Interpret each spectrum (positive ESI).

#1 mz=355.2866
(91.055;53) (C7H7+)
(93.070;78) (C7H9+)
(95.086;94) (C7H11+)
(105.071;93) (C8H9+)
(107.087;98) (C8H11+)
(109.102;72) (C8H13+)
(119.085;55) (C9H11+)
(121.101;100) (C9H13+)
(133.101;81) (C10H13+)
(135.118;83) (C10H15+)
Which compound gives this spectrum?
Likely formula C21H38O4 ([M+H]+, ion C21H39O4+). Class: Fatty Acyls. Observed at 9.4 min.

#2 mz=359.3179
(81.070;17) (C6H9+)
(93.070;8) (C7H9+)
(95.086;100) (C7H11+)
(96.087;5)
(109.102;54) (C8H13+)
(110.104;6)
(111.117;6) (C8H15+)
(123.116;14)
(137.129;5)
(281.284;6) (C19H37O+ loss of C2H6O3)
What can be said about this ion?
Likely formula C21H42O4 ([M+H]+, ion C21H43O4+). Class: Fatty Acyls. Observed at 11.5 min.
Possible structures for C21H42O4 [M+H]+ (probability): CCCCCCCCCCCCCCCC(O)CC(O)COC(C)=O (in silico): 19% | methyl 3,8-dihydroxyicosanoate, CCCCCCCCCCCCC(O)CCCCC(O)CC(=O)OC: 3% | not listed: 78%

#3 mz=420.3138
(108.045;16) (C6H6NO+)
(110.060;8) (C6H8NO+)
(136.040;100) (C7H6NO2+)
(137.044;7)
(154.051;10) (C7H8NO3+)
(220.096;3)
(376.323;5) (C24H42NO2+ loss of CO2)
(402.299;17) (C25H40NO3+ loss of H2O)
(403.303;4)
(420.310;50) (precursor)
Which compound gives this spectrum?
Composition C25H42NO4+; not identified further. Class: Benzene and substituted derivatives. Observed at 12.6 min.

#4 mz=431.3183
(151.076;100) (C9H11O2+)
(187.149;45) (C14H19+)
(191.106;42) (C12H15O2+)
(255.211;37) (C19H27+ loss of C8H16O4)
(273.222;40) (C19H29O+ loss of C8H14O3)
(281.227;41) (C21H29+ loss of C6H14O4)
(299.238;85) (C21H31O+ loss of C6H12O3)
(370.347;41)
(395.296;60) (C27H39O2+ loss of 2 H2O)
(413.304;47) (C27H41O3+ loss of H2O)
What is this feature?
Composition C27H43O4+; not identified further. Class: Prenol lipids. Observed at 8.1 min.

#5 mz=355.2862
(93.070;4)
(95.049;37) (C6H7O+)
(96.055;5)
(109.101;3)
(113.060;100) (C6H9O2+)
(127.074;3)
(133.100;3)
(277.253;33) (C19H33O+ loss of C2H6O3)
(278.254;8)
(295.265;9)
What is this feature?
Likely formula C21H38O4 ([M+H]+, ion C21H39O4+). Observed at 11.1 min.
Possible structures for C21H38O4 [M+H]+ (probability): Persenone B, CCCCCCCCCCCCCC=CC(=O)CC(O)COC(C)=O: 38% | [(2R,3R,4R)-2-methyl-5-oxo-4-tetradecyloxolan-3-yl] acetate, CCCCCCCCCCCCCCC1C(=O)OC(C)C1OC(C)=O: 4% | 7-(2-hydroxytetradecyl)-2,6-dioxabicyclo[3.3.1]nonan-3-one, CCCCCCCCCCCCC(O)CC1CC2CC(CC(=O)O2)O1: 3% | not listed: 55%

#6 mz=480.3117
(95.087;4) (C7H11+)
(121.101;4)
(155.012;5)
(165.091;28) (C10H13O2+)
(205.124;5)
(265.254;4) (C18H33O+)
(308.293;23)
(309.298;5)
(339.290;100) (C21H39O3+ loss of C2H8NO4P)
(340.293;23)
What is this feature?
[M+H]+ of LPE 18:1, C23H46NO7P (rule-based lipid annotation). Double-bond position and branching are not determined. Observed at 7.3 min.

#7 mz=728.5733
(161.135;7)
(259.243;17) (C19H31+)
(264.267;9)
(272.260;22) (C16H34NO2+)
(276.268;100) (C19H34N+)
(277.271;22)
(294.275;19)
(368.318;8) (C22H42NO3+)
(530.494;15) (C35H64NO2+ loss of C6H14O7)
(548.507;10) (C35H66NO3+ loss of C6H12O6)
What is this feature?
[M+H]+ of HexCer 35:2;O3, C41H77NO9. Observed at 14.6 min.

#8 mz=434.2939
(95.085;8) (C7H11+)
(123.117;13) (C9H15+)
(133.101;8) (C10H13+)
(136.039;100) (C7H6NO2+)
(141.128;13) (C9H17O+)
(154.051;41) (C7H8NO3+)
(161.135;8)
(199.109;7)
(276.158;12)
(416.281;12) (C25H38NO4+ loss of H2O)
Annotation?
Likely formula C25H39NO5 ([M+H]+, ion C25H40NO5+). Class: Benzene and substituted derivatives. Observed at 9.0 min.

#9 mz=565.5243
(95.085;20) (C7H11+)
(121.101;23) (C9H13+)
(135.117;46) (C10H15+)
(149.133;32) (C11H17+)
(163.148;25) (C12H19+)
(177.164;25) (C13H21+)
(191.179;19) (C14H23+)
(247.242;67) (C18H31+)
(265.252;100) (C18H33O+)
(266.256;17)
Annotation?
Composition C36H69O4+; not identified further. Class: Fatty Acyls. Observed at 11.9 min.

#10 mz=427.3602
(147.116;50)
(161.131;38)
(175.148;80) (C13H19+)
(177.164;42) (C13H21+)
(187.146;44)
(189.165;82) (C14H21+)
(201.163;100) (C15H21+)
(203.179;41) (C15H23+)
(215.180;79) (C16H23+)
(409.344;41)
What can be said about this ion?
Composition C29H47O2+; not identified further. Observed at 11.2 min.

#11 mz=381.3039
(95.087;35) (C7H11+)
(109.102;47) (C8H13+)
(119.086;36) (C9H11+)
(121.101;100) (C9H13+)
(131.086;37) (C10H11+)
(145.102;62) (C11H13+)
(173.133;41) (C13H17+)
(285.257;57) (C21H33+ loss of C2H8O4)
(303.267;40)
(321.278;46) (C21H37O2+ loss of C2H4O2)
Best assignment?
Composition C23H41O4+; not identified further. Observed at 11.0 min.

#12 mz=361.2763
(91.054;16) (C7H7+)
(93.070;15) (C7H9+)
(95.049;100) (C6H7O+)
(95.085;13) (C7H11+)
(105.069;15) (C8H9+)
(107.049;30) (C7H7O+)
(121.065;13) (C8H9O+)
(131.084;17)
(135.079;12)
(205.157;13)
What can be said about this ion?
Composition C23H37O3+; not identified further. Observed at 10.3 min.

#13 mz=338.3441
(95.086;74) (C7H11+)
(97.102;74) (C7H13+)
(100.076;68) (C5H10NO+)
(107.085;75) (C8H11+)
(109.101;59) (C8H13+)
(111.081;66) (C7H11O+)
(114.092;65) (C6H12NO+)
(121.101;89) (C9H13+)
(135.117;100) (C10H15+)
(149.133;64) (C11H17+ loss of C11H27NO)
Identity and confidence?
Composition C22H44NO+; not identified further. Class: Fatty Acyls. Observed at 13.7 min.

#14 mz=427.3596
(137.096;7) (C9H13O+)
(149.097;13) (C10H13O+)
(163.112;11) (C11H15O+)
(165.091;100) (C10H13O2+)
(166.095;12)
(175.112;6) (C12H15O+)
(177.091;15) (C11H13O2+)
(191.107;16) (C12H15O2+)
(203.107;10) (C13H15O2+)
(205.122;18) (C13H17O2+)
Identity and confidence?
Composition C29H47O2+; not identified further. Class: Prenol lipids. Observed at 11.3 min.
Possible structures for C29H46O2 [M+H]+ (probability): CC(C)=CCCC(C)=CCCC(C)CCCC1(C)CCc2c(C)c(O)c(C)c(C)c2O1: 46% | not listed: 54%

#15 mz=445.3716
(149.096;9) (C10H13O+)
(164.083;17) (C10H12O2+•)
(165.091;100) (C10H13O2+)
(166.095;13)
(177.092;10) (C11H13O2+)
(191.109;10)
(203.107;8) (C13H15O2+)
(205.123;21) (C13H17O2+)
(231.139;10) (C15H19O2+)
(428.363;16) (C29H48O2+•)
Annotation?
Composition C29H49O3+; not identified further. Class: Prenol lipids. Observed at 13.0 min.

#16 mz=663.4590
(383.139;10) (C22H24O4P+)
(439.203;41) (C26H32O4P+)
(440.207;9)
(495.266;100) (C30H40O4P+ loss of C12H24)
(496.270;30)
(551.328;52) (C34H48O4P+ loss of C8H16)
(552.331;20)
(576.460;6)
(607.391;20) (C38H56O4P+ loss of C4H8)
(608.394;10)
Identity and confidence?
[M+H]+, C42H63O4P, CC(C)(C)c1ccc(OP(=O)(Oc2ccc(C(C)(C)C)cc2C(C)(C)C)Oc2ccc(C(C)(C)C)cc2C(C)(C)C)c(C(C)(C)C)c1, Tris(2,4-di-tert-butylphenyl)phosphate [level 2]. Compound class: Organic acids and derivatives > Organic phosphoric acids and derivatives. Observed at 15.6 min.

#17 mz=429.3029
(111.081;38) (C7H11O+)
(145.101;37) (C11H13+)
(159.120;33)
(161.132;38)
(173.096;35) (C12H13O+)
(185.134;37)
(267.174;57) (C19H23O+ loss of C8H18O3)
(285.184;34) (C19H25O2+ loss of C8H16O2)
(393.279;57) (C27H37O2+ loss of 2 H2O)
(411.289;100) (C27H39O3+ loss of H2O)
Annotation?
Composition C27H41O4+; not identified further. Observed at 7.5 min.

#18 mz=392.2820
(108.044;16) (C6H6NO+)
(110.060;9) (C6H8NO+)
(136.039;100) (C7H6NO2+)
(137.043;6)
(154.049;9)
(164.034;4)
(348.291;4)
(374.269;14) (C23H36NO3+ loss of H2O)
(375.271;4)
(392.279;41) (precursor)
What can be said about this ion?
Composition C23H38NO4+; not identified further. Class: Benzene and substituted derivatives. Observed at 11.2 min.

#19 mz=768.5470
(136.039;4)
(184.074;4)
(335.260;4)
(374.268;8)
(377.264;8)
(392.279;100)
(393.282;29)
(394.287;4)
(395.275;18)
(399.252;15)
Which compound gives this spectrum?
Not annotated. Observed at 11.2 min.

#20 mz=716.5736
(252.269;23) (C17H34N+)
(253.273;4)
(264.268;100) (C18H34N+)
(265.271;14)
(282.280;12) (C18H36NO+)
(506.489;6)
(518.491;14) (C34H64NO2+ loss of C6H14O7)
(519.501;4)
(520.506;6)
(536.507;7)
What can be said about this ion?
[M+H]+ of HexCer 34:1;O3, C40H77NO9. Observed at 14.9 min.

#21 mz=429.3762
(149.097;12) (C10H13O+)
(151.076;18) (C9H11O2+)
(163.113;12) (C11H15O+)
(165.092;100) (C10H13O2+)
(167.070;24)
(177.089;22)
(187.114;12)
(191.107;13) (C12H15O2+)
(205.123;27) (C13H17O2+)
(219.140;16)
Annotation?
Composition C29H49O2+; not identified further. Observed at 15.7 min.

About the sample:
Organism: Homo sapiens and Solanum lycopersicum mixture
MS platform: maXis
Material: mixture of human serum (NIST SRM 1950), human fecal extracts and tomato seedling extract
Extract: 70/30 methanol/water, SPE Oasis HLB
Serum percent: 0
Title: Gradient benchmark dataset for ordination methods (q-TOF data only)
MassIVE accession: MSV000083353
